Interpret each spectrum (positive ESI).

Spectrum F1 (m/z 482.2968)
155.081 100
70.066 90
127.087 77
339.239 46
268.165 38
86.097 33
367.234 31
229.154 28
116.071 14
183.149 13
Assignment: Likely formula C23H39N5O6 ([M+H]+, ion C23H40N5O6+). Likely class: Polypeptides. tR 8.0 min.
Peaks:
- m/z 70.066 C4H8N+
- m/z 86.097 C5H12N+
- m/z 116.071 C5H10NO2+
- m/z 127.087 C6H11N2O+
- m/z 155.081 C7H11N2O2+
- m/z 183.149 C10H19N2O+
- m/z 229.154 C11H21N2O3+
- m/z 268.165 C13H22N3O3+
- m/z 339.239 C17H31N4O3+ (C6H9NO3 lost)
- m/z 367.234 C18H31N4O4+ (C5H9NO2 lost)

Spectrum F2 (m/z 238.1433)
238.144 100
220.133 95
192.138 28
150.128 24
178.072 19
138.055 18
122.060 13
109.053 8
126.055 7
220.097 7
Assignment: Likely formula C13H19NO3 ([M+H]+, ion C13H20NO3+). tR 8.0 min.
Peaks:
- m/z 122.060 C7H8NO+ (C6H12O2 lost)
- m/z 126.055 C6H8NO2+ (C7H12O lost)
- m/z 138.055 C7H8NO2+ (C6H12O lost)
- m/z 150.128 C10H16N+ (C3H4O3 lost)
- m/z 192.138 C12H18NO+ (CH2O2 lost)
- m/z 220.133 C13H18NO2+ (H2O lost)
- m/z 238.144 C13H20NO3+ (precursor)

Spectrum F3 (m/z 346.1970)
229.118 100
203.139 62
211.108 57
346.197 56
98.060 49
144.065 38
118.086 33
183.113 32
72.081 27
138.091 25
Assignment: Likely formula C15H27N3O6 ([M+H]+, ion C15H28N3O6+). Likely class: Carboxylic acids and derivatives. tR 8.0 min.
Peaks:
- m/z 72.081 C4H10N+
- m/z 98.060 C5H8NO+
- m/z 118.086 C5H12NO2+
- m/z 138.091 C8H12NO+
- m/z 144.065 C6H10NO3+
- m/z 183.113 C9H15N2O2+ (C6H13NO4 lost)
- m/z 203.139 C9H19N2O3+ (C6H9NO3 lost)
- m/z 211.108 C10H15N2O3+ (C5H13NO3 lost)
- m/z 229.118 C10H17N2O4+ (C5H11NO2 lost)
- m/z 346.197 C15H28N3O6+ (precursor)

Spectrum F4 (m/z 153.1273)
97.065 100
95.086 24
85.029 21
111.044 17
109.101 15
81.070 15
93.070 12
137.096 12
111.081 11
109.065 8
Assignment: Ion formula C10H17O+; adduct and structure open. tR 8.0 min.
Peaks:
- m/z 81.070 C6H9+ (C4H8O lost)
- m/z 93.070 C7H9+ (C3H8O lost)
- m/z 95.086 C7H11+ (C3H6O lost)
- m/z 97.065 C6H9O+ (C4H8 lost)
- m/z 109.065 C7H9O+ (C3H8 lost)
- m/z 109.101 C8H13+ (C2H4O lost)
- m/z 111.081 C7H11O+ (C3H6 lost)
- m/z 137.096 C9H13O+ (CH4 lost)

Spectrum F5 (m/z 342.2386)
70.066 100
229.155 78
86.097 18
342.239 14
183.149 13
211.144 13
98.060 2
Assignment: [M+H]+ of diprotin A (C17H31N3O4); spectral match. CCC(C)C(N)C(=O)N1CCCC1C(=O)NC(C(=O)O)C(C)CC No standard was run, so an isomer is possible. Class: Carboxylic acids and derivatives. tR 8.0 min.
Peaks:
- m/z 70.066 C4H8N+
- m/z 86.097 C5H12N+
- m/z 98.060 C5H8NO+
- m/z 183.149 C10H19N2O+ (C7H13NO3 lost)
- m/z 211.144 C11H19N2O2+ (C6H13NO2 lost)
- m/z 229.155 C11H21N2O3+ (C6H11NO lost)
- m/z 342.239 C17H32N3O4+ (precursor)

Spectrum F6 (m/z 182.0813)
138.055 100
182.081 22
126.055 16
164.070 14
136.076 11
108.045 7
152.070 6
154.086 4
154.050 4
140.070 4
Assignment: Likely formula C9H11NO3 ([M+H]+, ion C9H12NO3+). tR 8.1 min.
Peaks:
- m/z 108.045 C6H6NO+ (C3H6O2 lost)
- m/z 126.055 C6H8NO2+ (C3H4O lost)
- m/z 136.076 C8H10NO+ (CH2O2 lost)
- m/z 138.055 C7H8NO2+ (C2H4O lost)
- m/z 152.070 C8H10NO2+ (CH2O lost)
- m/z 154.086 C8H12NO2+ (CO lost)
- m/z 164.070 C9H10NO2+ (H2O lost)
- m/z 182.081 C9H12NO3+ (precursor)

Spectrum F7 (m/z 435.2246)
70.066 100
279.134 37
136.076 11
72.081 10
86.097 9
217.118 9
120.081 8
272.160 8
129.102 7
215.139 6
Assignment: Likely formula C21H30N4O6 ([M+H]+, ion C21H31N4O6+). tR 7.8 min.
Peaks:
- m/z 70.066 C4H8N+
- m/z 72.081 C4H10N+
- m/z 86.097 C5H12N+
- m/z 120.081 C8H10N+
- m/z 129.102 C6H13N2O+
- m/z 136.076 C8H10NO+
- m/z 215.139 C10H19N2O3+
- m/z 217.118 C9H17N2O4+
- m/z 272.160 C12H22N3O4+ (C9H9NO2 lost)
- m/z 279.134 C14H19N2O4+ (C7H12N2O2 lost)

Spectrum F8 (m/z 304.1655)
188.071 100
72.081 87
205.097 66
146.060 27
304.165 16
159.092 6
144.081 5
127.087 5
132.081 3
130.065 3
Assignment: [M+H]+, C16H21N3O3, c1(CC(NC(=O)C(N)C(C)C)C(=O)O)c[nH]c2ccccc12, Val-trp [level 2]. Compound class: Carboxylic acids and derivatives. tR 7.9 min.
Peaks:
- m/z 72.081 C4H10N+ valine immonium
- m/z 127.087 C6H11N2O+ (C10H11NO2 lost)
- m/z 130.065 C9H8N+ indolylmethyl (quinolinium)
- m/z 132.081 C9H10N+ (*Cc1c[nH]c2ccccc12)
- m/z 144.081 C10H10N+ (C6H12N2O3 lost)
- m/z 146.060 C9H8NO+ (C7H14N2O2 lost)
- m/z 159.092 C10H11N2+ tryptophan immonium
- m/z 188.071 C11H10NO2+ (*C(Cc1c[nH]c2ccccc12)C(=O)O)
- m/z 205.097 C11H13N2O2+ (*NC(Cc1c[nH]c2ccccc12)C(=O)O)
- m/z 304.165 C16H22N3O3+ (precursor)

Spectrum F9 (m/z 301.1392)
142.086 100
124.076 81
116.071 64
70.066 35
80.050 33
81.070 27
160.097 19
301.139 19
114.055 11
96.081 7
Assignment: Likely formula C13H20N2O6 ([M+H]+, ion C13H21N2O6+). tR 8.1 min.
Peaks:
- m/z 70.066 C4H8N+
- m/z 80.050 C5H6N+
- m/z 81.070 C6H9+
- m/z 96.081 C6H10N+
- m/z 114.055 C5H8NO2+ (C8H13NO4 lost)
- m/z 116.071 C5H10NO2+ (C8H11NO4 lost)
- m/z 124.076 C7H10NO+ (C6H11NO5 lost)
- m/z 142.086 C7H12NO2+ (C6H9NO4 lost)
- m/z 160.097 C7H14NO3+ (C6H7NO3 lost)
- m/z 301.139 C13H21N2O6+ (precursor)

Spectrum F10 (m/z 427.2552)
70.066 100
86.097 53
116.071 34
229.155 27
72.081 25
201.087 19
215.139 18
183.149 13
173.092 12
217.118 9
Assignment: Likely formula C20H34N4O6 ([M+H]+, ion C20H35N4O6+). tR 7.7 min.
Peaks:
- m/z 70.066 C4H8N+
- m/z 72.081 C4H10N+
- m/z 86.097 C5H12N+
- m/z 116.071 C5H10NO2+
- m/z 173.092 C7H13N2O3+
- m/z 183.149 C10H19N2O+
- m/z 201.087 C8H13N2O4+
- m/z 215.139 C10H19N2O3+
- m/z 217.118 C9H17N2O4+
- m/z 229.155 C11H21N2O3+ (C9H14N2O3 lost)

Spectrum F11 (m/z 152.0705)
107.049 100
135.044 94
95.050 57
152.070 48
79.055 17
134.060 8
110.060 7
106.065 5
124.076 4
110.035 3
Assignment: Level 3: related to the [M+H-H2O]+ ion of 3,4-dihydroxyphenylglycol, OCC(O)c1ccc(O)c(O)c1, with +HN -O (-0.9840 Da). That gives C8H10NO2+. Likely change: O replaced by NH (such as acid to amide). The formula is firmer than the structure. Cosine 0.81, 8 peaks. tR 8.0 min.
Peaks:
- m/z 79.055 C6H7+ (C2H3NO2 lost)
- m/z 95.050 C6H7O+ (C2H3NO lost)
- m/z 106.065 C7H8N+ (CH2O2 lost)
- m/z 107.049 C7H7O+ (CH3NO lost)
- m/z 110.060 C6H8NO+ (C2H2O lost)
- m/z 124.076 C7H10NO+ (CO lost)
- m/z 134.060 C8H8NO+ (H2O lost)
- m/z 135.044 C8H7O2+ (NH3 lost)
- m/z 152.070 C8H10NO2+ (precursor)

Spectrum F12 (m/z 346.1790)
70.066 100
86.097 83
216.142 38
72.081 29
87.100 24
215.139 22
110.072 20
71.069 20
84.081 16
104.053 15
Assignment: Likely formula C15H27N3O4S ([M+H]+, ion C15H28N3O4S+). tR 7.7 min.
Peaks:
- m/z 70.066 C4H8N+
- m/z 72.081 C4H10N+
- m/z 84.081 C5H10N+
- m/z 86.097 C5H12N+
- m/z 104.053 C4H10NS+
- m/z 110.072 C5H8N3+
- m/z 215.139 C10H19N2O3+ (C5H9NOS lost)
- m/z 216.142 C11H22NOS+ (C4H6N2O3 lost)

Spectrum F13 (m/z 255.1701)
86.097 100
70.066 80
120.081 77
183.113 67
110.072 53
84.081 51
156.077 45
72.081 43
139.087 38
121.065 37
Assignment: Ion formula C13H23N2O3+; adduct and structure open. This ion alone may not settle the call. tR 7.7 min.
Peaks:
- m/z 70.066 C4H8N+ (C9H15NO3 lost)
- m/z 72.081 C4H10N+ (C9H13NO3 lost)
- m/z 84.081 C5H10N+ (C8H13NO3 lost)
- m/z 86.097 C5H12N+ (C8H11NO3 lost)
- m/z 120.081 C8H10N+ (C5H13NO3 lost)
- m/z 121.065 C8H9O+ (C5H14N2O2 lost)
- m/z 139.087 C7H11N2O+ (C6H12O2 lost)
- m/z 183.113 C9H15N2O2+ (C4H8O lost)

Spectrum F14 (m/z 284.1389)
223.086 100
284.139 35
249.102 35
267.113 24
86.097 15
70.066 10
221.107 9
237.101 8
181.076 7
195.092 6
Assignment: Ion formula C16H18N3O2+; adduct and structure open. tR 7.9 min.
Peaks:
- m/z 70.066 C4H8N+
- m/z 86.097 C5H12N+ (C11H6N2O2 lost)
- m/z 181.076 C12H9N2+ (C4H9NO2 lost)
- m/z 195.092 C13H11N2+ (C3H7NO2 lost)
- m/z 221.107 C15H13N2+ (CH5NO2 lost)
- m/z 223.086 C14H11N2O+ (C2H7NO lost)
- m/z 249.102 C16H13N2O+ (H2O + NH3 lost)
- m/z 267.113 C16H15N2O2+ (NH3 lost)
- m/z 284.139 C16H18N3O2+ (precursor)

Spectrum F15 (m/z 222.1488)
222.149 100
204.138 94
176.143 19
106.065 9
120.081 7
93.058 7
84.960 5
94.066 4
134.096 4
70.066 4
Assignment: Ion formula C13H20NO2+; adduct and structure open. tR 7.9 min.
Peaks:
- m/z 106.065 C7H8N+ (C6H12O2 lost)
- m/z 120.081 C8H10N+ (C5H10O2 lost)
- m/z 176.143 C12H18N+ (CH2O2 lost)
- m/z 204.138 C13H18NO+ (H2O lost)
- m/z 222.149 C13H20NO2+ (precursor)

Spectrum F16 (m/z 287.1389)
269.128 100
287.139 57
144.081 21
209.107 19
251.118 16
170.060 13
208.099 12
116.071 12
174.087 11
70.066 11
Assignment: Likely formula C16H18N2O3 ([M+H]+, ion C16H19N2O3+). tR 7.9 min.
Peaks:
- m/z 70.066 C4H8N+
- m/z 116.071 C5H10NO2+ (C11H9NO lost)
- m/z 144.081 C10H10N+ (C6H9NO3 lost)
- m/z 170.060 C11H8NO+ (C5H11NO2 lost)
- m/z 208.099 C14H12N2+•
- m/z 209.107 C14H13N2+ (C2H6O3 lost)
- m/z 251.118 C16H15N2O+ (2 H2O lost)
- m/z 269.128 C16H17N2O2+ (H2O lost)
- m/z 287.139 C16H19N2O3+ (precursor)

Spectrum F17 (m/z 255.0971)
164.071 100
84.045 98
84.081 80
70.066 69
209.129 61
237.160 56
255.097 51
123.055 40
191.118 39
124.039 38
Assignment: Ion formula probably C11H15N2O5+. Likely class: Carboxylic acids and derivatives. tR 8.1 min.
Peaks:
- m/z 70.066 C4H8N+ (C7H7NO5 lost)
- m/z 84.045 C4H6NO+ (C7H9NO4 lost)
- m/z 84.081 C5H10N+ (C6H5NO5 lost)
- m/z 123.055 C6H7N2O+ (C5H8O4 lost)
- m/z 124.039 C6H6NO2+ (C5H9NO3 lost)
- m/z 164.071 C9H10NO2+ (C2H5NO3 lost)
- m/z 255.097 C11H15N2O5+ (precursor)

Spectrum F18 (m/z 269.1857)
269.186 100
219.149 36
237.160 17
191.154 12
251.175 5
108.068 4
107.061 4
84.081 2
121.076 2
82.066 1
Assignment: Likely formula C14H24N2O3 ([M+H]+, ion C14H25N2O3+). tR 8.1 min.
Peaks:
- m/z 84.081 C5H10N+ (C9H15NO3 lost)
- m/z 107.061 C6H7N2+ (C8H18O3 lost)
- m/z 108.068 C6H8N2+•
- m/z 121.076 C7H9N2+ (C7H16O3 lost)
- m/z 191.154 C12H19N2+ (C2H6O3 lost)
- m/z 219.149 C13H19N2O+ (CH6O2 lost)
- m/z 237.160 C13H21N2O2+ (CH4O lost)
- m/z 251.175 C14H23N2O2+ (H2O lost)
- m/z 269.186 C14H25N2O3+ (precursor)

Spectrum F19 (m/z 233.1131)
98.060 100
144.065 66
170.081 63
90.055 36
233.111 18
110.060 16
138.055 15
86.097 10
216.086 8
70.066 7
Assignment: Level 3: related to the [M+H]+ ion of Gamma-Glutamylalanine, CC(NC(=O)CCC(N)C(=O)O)C(=O)O, with +CH2 (+14.0157 Da). So [M+H]+ of C9H16N2O5. The scaffold is a hypothesis. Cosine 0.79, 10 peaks. tR 8.0 min.
Peaks:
- m/z 70.066 C4H8N+ (C5H9NO5 lost)
- m/z 90.055 C3H8NO2+ (C6H9NO3 lost)
- m/z 98.060 C5H8NO+ (C4H9NO4 lost)
- m/z 110.060 C6H8NO+ (C3H9NO4 lost)
- m/z 144.065 C6H10NO3+ (C3H7NO2 lost)
- m/z 170.081 C8H12NO3+ (CH5NO2 lost)
- m/z 216.086 C9H14NO5+ (NH3 lost)
- m/z 233.111 C9H17N2O5+ (precursor)

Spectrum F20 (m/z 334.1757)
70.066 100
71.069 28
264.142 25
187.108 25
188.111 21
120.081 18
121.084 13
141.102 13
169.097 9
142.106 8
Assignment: Likely formula C17H23N3O4 ([M+H]+, ion C17H24N3O4+). tR 7.8 min.
Peaks:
- m/z 70.066 C4H8N+
- m/z 120.081 C8H10N+
- m/z 141.102 C7H13N2O+ (C10H11NO3 lost)
- m/z 169.097 C8H13N2O2+ (C9H11NO2 lost)
- m/z 187.108 C8H15N2O3+ (C9H9NO lost)

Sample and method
Organism: Streptomyces clavuligerus
Strain: ATCC 27064
Study: Streptomyces clavuligerus Lab
